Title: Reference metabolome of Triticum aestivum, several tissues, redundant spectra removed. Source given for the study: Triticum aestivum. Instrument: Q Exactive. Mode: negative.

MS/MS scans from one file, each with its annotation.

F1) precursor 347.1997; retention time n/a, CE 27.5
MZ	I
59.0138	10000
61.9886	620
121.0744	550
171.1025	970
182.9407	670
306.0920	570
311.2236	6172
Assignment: Composition C18H32ClO4-; not identified further.
Peak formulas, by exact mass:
- 59.0138 C2H3O2-
- 171.1025 C9H15O3-

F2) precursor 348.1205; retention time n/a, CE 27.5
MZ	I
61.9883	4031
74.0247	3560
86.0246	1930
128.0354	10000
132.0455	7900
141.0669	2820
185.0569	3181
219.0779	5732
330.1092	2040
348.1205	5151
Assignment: Composition C16H18N3O6-; not identified further.
Peak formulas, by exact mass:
- 74.0247 C2H4NO2-
- 86.0246 C3H4NO2-
- 128.0354 C5H6NO3-
- 132.0455 C8H6NO-
- 141.0669 C6H9N2O2-
- 185.0569 C7H9N2O4-
- 219.0779 C11H11N2O3-
- 330.1092 C16H16N3O5- loss of H2O
- 348.1205 precursor

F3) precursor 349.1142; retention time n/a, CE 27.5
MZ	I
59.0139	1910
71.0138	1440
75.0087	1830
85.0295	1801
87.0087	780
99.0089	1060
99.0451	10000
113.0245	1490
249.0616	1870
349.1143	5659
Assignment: Ion C14H21O10-, likely [M-H]- of C14H22O10; structure open.
Peak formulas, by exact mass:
- 59.0139 C2H3O2-
- 71.0138 C3H3O2-
- 75.0087 C2H3O3-
- 85.0295 C4H5O2-
- 87.0087 C3H3O3-
- 99.0089 C4H3O3-
- 99.0451 C5H7O2-
- 113.0245 C5H5O3-
- 249.0616 C9H13O8-
- 349.1143 precursor

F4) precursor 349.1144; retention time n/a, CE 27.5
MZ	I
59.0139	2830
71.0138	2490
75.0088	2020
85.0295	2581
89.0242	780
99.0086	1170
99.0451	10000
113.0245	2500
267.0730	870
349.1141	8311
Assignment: Ion C14H21O10-, likely [M-H]- of C14H22O10; structure open.
Peak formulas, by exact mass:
- 59.0139 C2H3O2-
- 71.0138 C3H3O2-
- 75.0088 C2H3O3-
- 85.0295 C4H5O2-
- 89.0242 C3H5O3-
- 99.0086 C4H3O3-
- 99.0451 C5H7O2-
- 113.0245 C5H5O3-
- 349.1141 precursor

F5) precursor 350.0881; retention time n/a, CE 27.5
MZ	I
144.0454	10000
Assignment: Ion C16H16NO8-, likely [M-H]- of C16H17NO8; structure open.
Peak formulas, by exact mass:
- 144.0454 C9H6NO-
Candidates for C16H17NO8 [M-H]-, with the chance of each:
- O=C(O)c1cc(OC2OC(CO)C(O)C(O)C2O)nc2ccccc12 (in silico) 0.07
- O=C(O)c1nc2ccccc2cc1OC1OC(CO)C(O)C(O)C1O (in silico) 0.06
- none of these 0.87

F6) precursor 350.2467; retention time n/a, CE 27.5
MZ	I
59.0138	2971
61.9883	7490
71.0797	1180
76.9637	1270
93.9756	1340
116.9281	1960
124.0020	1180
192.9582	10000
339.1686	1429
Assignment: No confident match or formula.

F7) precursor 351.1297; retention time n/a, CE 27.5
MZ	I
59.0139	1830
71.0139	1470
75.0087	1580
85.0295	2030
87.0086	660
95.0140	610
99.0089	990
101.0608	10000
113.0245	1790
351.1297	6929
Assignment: Ion C14H23O10-, likely [M-H]- of C14H24O10; structure open.
Peak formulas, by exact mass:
- 59.0139 C2H3O2-
- 71.0139 C3H3O2-
- 75.0087 C2H3O3-
- 85.0295 C4H5O2-
- 87.0086 C3H3O3-
- 95.0140 C5H3O2-
- 99.0089 C4H3O3-
- 101.0608 C5H9O2-
- 113.0245 C5H5O3-
- 351.1297 precursor

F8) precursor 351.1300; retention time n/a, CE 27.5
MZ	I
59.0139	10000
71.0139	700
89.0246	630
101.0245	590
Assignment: Ion C14H23O10-, likely [M-H]- of C14H24O10; structure open.
Peak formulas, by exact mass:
- 59.0139 C2H3O2-
- 71.0139 C3H3O2-
- 89.0246 C3H5O3-
- 101.0245 C4H5O3-

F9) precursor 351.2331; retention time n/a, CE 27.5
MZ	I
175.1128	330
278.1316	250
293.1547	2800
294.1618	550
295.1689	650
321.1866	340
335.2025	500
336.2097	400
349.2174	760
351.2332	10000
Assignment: Ion C24H31O2-, likely [M-H]- of C24H32O2; structure open.
Peak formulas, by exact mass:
- 175.1128 C12H15O-
- 293.1547 C20H21O2- loss of C4H10
- 294.1618 C20H22O2-•
- 295.1689 C20H23O2- loss of C4H8
- 321.1866 C22H25O2- loss of C2H6
- 336.2097 C23H28O2-•
- 351.2332 precursor
Candidates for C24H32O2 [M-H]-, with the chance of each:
- Cc1cc(C=Cc2cc(C)c(O)cc2C(C)(C)C)c(C(C)(C)C)cc1O 0.21
- Cc1cc(C=Cc2cc(C)c(O)c(C(C)(C)C)c2)cc(C(C)(C)C)c1O 0.05
- CC(C)(C)c1cc2c(O)c(c1)CCc1cc(C(C)(C)C)cc(c1O)CC2 0.04
- Cc1cc(O)c(C(C)(C)C)cc1C=Cc1cc(C(C)(C)C)c(O)cc1C 0.03
- none of these 0.67

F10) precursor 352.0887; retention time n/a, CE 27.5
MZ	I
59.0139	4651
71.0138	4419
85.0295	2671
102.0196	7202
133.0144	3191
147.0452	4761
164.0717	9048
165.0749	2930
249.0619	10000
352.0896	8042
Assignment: Best ion formula, uncertain: C12H18NO11-.
Peak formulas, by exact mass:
- 59.0139 C2H3O2-
- 71.0138 C3H3O2-
- 85.0295 C4H5O2-
- 102.0196 C3H4NO3-
- 133.0144 C4H5O5-
- 147.0452 C9H7O2-
- 164.0717 C9H10NO2-
- 249.0619 C9H13O8-
- 352.0896 precursor

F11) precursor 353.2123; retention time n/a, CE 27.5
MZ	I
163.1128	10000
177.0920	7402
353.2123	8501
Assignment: Ion C23H29O3-, likely [M-H]- of C23H30O3; structure open. Likely class: Benzene and substituted derivatives.
Peak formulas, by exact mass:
- 163.1128 C11H15O-
- 177.0920 C11H13O2-
- 353.2123 precursor
Candidates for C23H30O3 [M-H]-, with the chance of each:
- Cc1cc(Cc2cc(C)cc(C(C)(C)C=O)c2O)c(O)c(C(C)(C)C)c1 (in silico) 0.10
- Cc1cc(C(C)(C)C)cc(Cc2cc(C(C)(C)C)cc(C=O)c2O)c1O 0.09
- Cc1cc(Cc2cc(C=O)cc(C(C)(C)C)c2O)c(O)c(C(C)(C)C)c1 (in silico) 0.04
- bis(3-tert-butyl-2-hydroxy-5-methylphenyl)methanone, Cc1cc(C(=O)c2cc(C)cc(C(C)(C)C)c2O)c(O)c(C(C)(C)C)c1 0.03
- none of these 0.74

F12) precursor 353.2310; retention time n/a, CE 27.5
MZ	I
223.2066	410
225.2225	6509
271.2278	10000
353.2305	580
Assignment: No confident match or formula.

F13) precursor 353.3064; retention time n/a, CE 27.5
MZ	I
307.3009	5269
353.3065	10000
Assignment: Composition C22H41O3-; not identified further. Likely class: Fatty Acyls.
Peak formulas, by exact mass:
- 307.3009 C21H39O- loss of CH2O2
- 353.3065 precursor

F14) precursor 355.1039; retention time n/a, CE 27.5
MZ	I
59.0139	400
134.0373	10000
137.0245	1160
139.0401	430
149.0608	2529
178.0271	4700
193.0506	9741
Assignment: Feruloyl Hexoside, COc1cc(C=CC(=O)OC2OC(CO)C(O)C(O)C2O)ccc1O or a close isomer (C16H20O9, [M-H]-). Likely class: Cinnamic acids and derivatives.
Peak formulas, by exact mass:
- 59.0139 C2H3O2-
- 134.0373 C8H6O2-•
- 137.0245 C7H5O3-
- 139.0401 C7H7O3-
- 149.0608 C9H9O2-
- 178.0271 C9H6O4-•
- 193.0506 C10H9O4-
Candidates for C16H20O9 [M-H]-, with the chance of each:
- Feruloyl Hexoside, COc1cc(C=CC(=O)OC2OC(CO)C(O)C(O)C2O)ccc1O 0.41
- none of these 0.59

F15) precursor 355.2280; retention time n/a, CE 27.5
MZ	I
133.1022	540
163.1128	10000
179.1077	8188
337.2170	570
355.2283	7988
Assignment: Ion C23H31O3-, likely [M-H]- of C23H32O3; structure open. Likely class: Benzene and substituted derivatives.
Peak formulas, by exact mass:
- 133.1022 C10H13-
- 163.1128 C11H15O-
- 179.1077 C11H15O2-
- 337.2170 C23H29O2- loss of H2O
- 355.2283 precursor
Candidates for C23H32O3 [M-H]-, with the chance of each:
- Cc1cc(Cc2cc(C)cc(C(C)(C)CO)c2O)c(O)c(C(C)(C)C)c1 (in silico) 0.07
- Cc1cc(Cc2cc(CO)cc(C(C)(C)C)c2O)c(O)c(C(C)(C)C)c1 (in silico) 0.06
- none of these 0.87

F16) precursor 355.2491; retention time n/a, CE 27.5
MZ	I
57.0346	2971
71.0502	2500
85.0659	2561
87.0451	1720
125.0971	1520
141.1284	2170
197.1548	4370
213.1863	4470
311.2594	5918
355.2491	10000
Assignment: Composition C20H35O5-; not identified further.
Peak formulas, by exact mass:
- 57.0346 C3H5O-
- 71.0502 C4H7O-
- 85.0659 C5H9O-
- 87.0451 C4H7O2-
- 125.0971 C8H13O-
- 141.1284 C9H17O-
- 197.1548 C12H21O2-
- 213.1863 C13H25O2-
- 311.2594 C19H35O3- loss of CO2
- 355.2491 precursor

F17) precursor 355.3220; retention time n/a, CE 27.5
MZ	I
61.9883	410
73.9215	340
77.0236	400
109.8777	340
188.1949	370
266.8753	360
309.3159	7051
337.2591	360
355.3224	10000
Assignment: Composition C22H43O3-; not identified further. Likely class: Fatty Acyls.
Peak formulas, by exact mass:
- 77.0236 C2H5O3-
- 309.3159 C21H41O- loss of CH2O2
- 355.3224 precursor

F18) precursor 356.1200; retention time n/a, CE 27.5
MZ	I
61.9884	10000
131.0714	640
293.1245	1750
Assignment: Precursor ion composition C12H22NO11-; no structure assigned.
Peak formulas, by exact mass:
- 131.0714 C6H11O3-

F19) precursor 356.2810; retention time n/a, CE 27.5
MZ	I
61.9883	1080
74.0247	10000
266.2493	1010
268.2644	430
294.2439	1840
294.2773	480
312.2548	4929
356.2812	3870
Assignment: Composition C20H38NO4-; not identified further. Likely class: Carboxylic acids and derivatives.
Peak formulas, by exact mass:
- 74.0247 C2H4NO2-
- 266.2493 C17H32NO- loss of C3H6O3
- 268.2644 C17H34NO- loss of C3H4O3
- 294.2439 C18H32NO2- loss of C2H6O2
- 312.2548 C18H34NO3- loss of C2H4O
- 356.2812 precursor

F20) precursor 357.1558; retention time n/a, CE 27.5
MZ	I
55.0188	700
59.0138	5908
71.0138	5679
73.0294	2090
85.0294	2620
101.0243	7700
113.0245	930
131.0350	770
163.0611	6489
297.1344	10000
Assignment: Composition C17H25O8-; not identified further.
Peak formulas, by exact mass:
- 55.0188 C3H3O-
- 59.0138 C2H3O2-
- 71.0138 C3H3O2-
- 73.0294 C3H5O2-
- 85.0294 C4H5O2-
- 101.0243 C4H5O3-
- 113.0245 C5H5O3-
- 131.0350 C5H7O4-
- 163.0611 C6H11O5-
- 297.1344 C15H21O6- loss of C2H4O2
